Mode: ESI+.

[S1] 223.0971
mz=79.055 abundance=2
mz=84.961 abundance=2
mz=91.056 abundance=4 ann=C7H7+
mz=93.070 abundance=8 ann=C7H9+
mz=95.050 abundance=1
mz=113.965 abundance=5
mz=119.051 abundance=6 ann=C8H7O+
mz=121.059 abundance=1
mz=121.066 abundance=5 ann=C8H9O+
mz=131.975 abundance=1
mz=132.960 abundance=1
mz=135.045 abundance=1
mz=137.965 abundance=1
mz=141.960 abundance=2
mz=149.023 abundance=100 ann=C8H5O3+ (C4H10O lost)
mz=150.029 abundance=11
mz=155.975 abundance=15
mz=156.985 abundance=6
mz=159.970 abundance=2
mz=163.040 abundance=2
mz=165.055 abundance=12 ann=C9H9O3+ (C3H6O lost)
mz=174.995 abundance=2
mz=176.982 abundance=2
mz=177.054 abundance=24 ann=C10H9O3+ (C2H6O lost)
mz=177.130 abundance=1
mz=177.956 abundance=11
mz=178.059 abundance=3
mz=178.125 abundance=3
mz=199.998 abundance=1
mz=200.972 abundance=12
mz=201.974 abundance=1
mz=223.098 abundance=1 ann=C12H15O4+ precursor
Interpretation: Diethyl phthalate, CCOC(=O)c1ccccc1C(=O)OCC; C12H14O4, [M+H]+. No standard was run. Likely class: Benzene and substituted derivatives. Observed at 4.7 min.
Chance of each structure for C12H14O4 [M+H]+: 92% Diethyl phthalate, CCOC(=O)c1ccccc1C(=O)OCC; 8% not listed

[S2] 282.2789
mz=79.055 abundance=8 ann=C6H7+
mz=81.071 abundance=42 ann=C6H9+
mz=83.086 abundance=67 ann=C6H11+
mz=84.961 abundance=7
mz=85.103 abundance=20 ann=C6H13+
mz=89.061 abundance=29
mz=93.071 abundance=22 ann=C7H9+
mz=95.086 abundance=60 ann=C7H11+
mz=97.066 abundance=26 ann=C6H9O+
mz=97.103 abundance=68 ann=C7H13+
mz=99.082 abundance=10 ann=C6H11O+
mz=100.077 abundance=12 ann=C5H10NO+
mz=107.087 abundance=18 ann=C8H11+
mz=109.103 abundance=33 ann=C8H13+
mz=111.081 abundance=15 ann=C7H11O+
mz=111.118 abundance=22 ann=C8H15+
mz=114.093 abundance=20 ann=C6H12NO+
mz=121.101 abundance=40 ann=C9H13+
mz=123.119 abundance=19 ann=C9H15+
mz=125.134 abundance=8 ann=C9H17+
mz=128.108 abundance=6 ann=C7H14NO+
mz=133.087 abundance=21
mz=135.118 abundance=25 ann=C10H15+
mz=136.121 abundance=6
mz=139.114 abundance=10 ann=C9H15O+
mz=149.134 abundance=22 ann=C11H17+
mz=153.129 abundance=8 ann=C10H17O+
mz=163.150 abundance=9
mz=167.144 abundance=7 ann=C11H19O+
mz=186.222 abundance=100 ann=C12H28N+ (C6H8O lost)
mz=239.152 abundance=7
mz=247.206 abundance=6
mz=247.242 abundance=39 ann=C18H31+ (H2O + NH3 lost)
mz=248.248 abundance=7
mz=265.219 abundance=11
mz=265.257 abundance=30
Interpretation: Formula C18H35NO ([M+H]+), rings plus double bonds: 2. No structure assigned. Observed at 6.3 min.

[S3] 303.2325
mz=81.071 abundance=6 ann=C6H9+
mz=83.086 abundance=7 ann=C6H11+
mz=93.071 abundance=2 ann=C7H9+
mz=95.087 abundance=7 ann=C7H11+
mz=97.102 abundance=2 ann=C7H13+
mz=107.087 abundance=4 ann=C8H11+
mz=109.102 abundance=3 ann=C8H13+
mz=119.087 abundance=6 ann=C9H11+
mz=121.102 abundance=5 ann=C9H13+
mz=123.118 abundance=2 ann=C9H15+
mz=133.102 abundance=4 ann=C10H13+
mz=135.118 abundance=2 ann=C10H15+
mz=145.102 abundance=2 ann=C11H13+
mz=147.118 abundance=4 ann=C11H15+
mz=149.134 abundance=2 ann=C11H17+
mz=155.072 abundance=5
mz=159.119 abundance=4 ann=C12H15+
mz=161.134 abundance=2 ann=C12H17+
mz=171.119 abundance=2 ann=C13H15+
mz=173.133 abundance=3 ann=C13H17+
mz=175.149 abundance=3 ann=C13H19+
mz=187.151 abundance=5
mz=189.166 abundance=2 ann=C14H21+
mz=199.150 abundance=5 ann=C15H19+
mz=201.166 abundance=4
mz=213.166 abundance=5 ann=C16H21+ (C4H10O2 lost)
mz=215.182 abundance=6 ann=C16H23+ (C4H8O2 lost)
mz=217.161 abundance=2 ann=C15H21O+ (C5H10O lost)
mz=245.193 abundance=2 ann=C17H25O+ (C3H6O lost)
mz=257.230 abundance=5
mz=267.214 abundance=5 ann=C20H27+ (2 H2O lost)
mz=285.192 abundance=3
mz=285.221 abundance=37 ann=C20H29O+ (H2O lost)
mz=286.224 abundance=10
mz=287.239 abundance=4
mz=303.232 abundance=100 ann=C20H31O2+ precursor
Interpretation: Ion formula C20H31O2+; adduct and structure open. Observed at 6.4 min.
Chance of each structure: 17% Methyltestosterone, CC12CCC(=O)C=C1CCC1C2CCC2(C)C1CCC2(C)O as [M+H]+; 6% CC1(O)CCC23CC1CC2CCC1C(C)(C=O)C(O)CCC13C as [M+H-H2O]+; 77% not listed

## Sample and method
Organism or sample type: Homo sapiens
MS platform: Q Exactive
Preparation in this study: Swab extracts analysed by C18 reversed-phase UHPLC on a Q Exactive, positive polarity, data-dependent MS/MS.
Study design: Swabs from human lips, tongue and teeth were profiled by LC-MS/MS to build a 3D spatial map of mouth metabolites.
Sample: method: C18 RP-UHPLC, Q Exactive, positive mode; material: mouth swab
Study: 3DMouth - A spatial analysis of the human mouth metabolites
Tags: Human, Swab, Mouth, Teeth
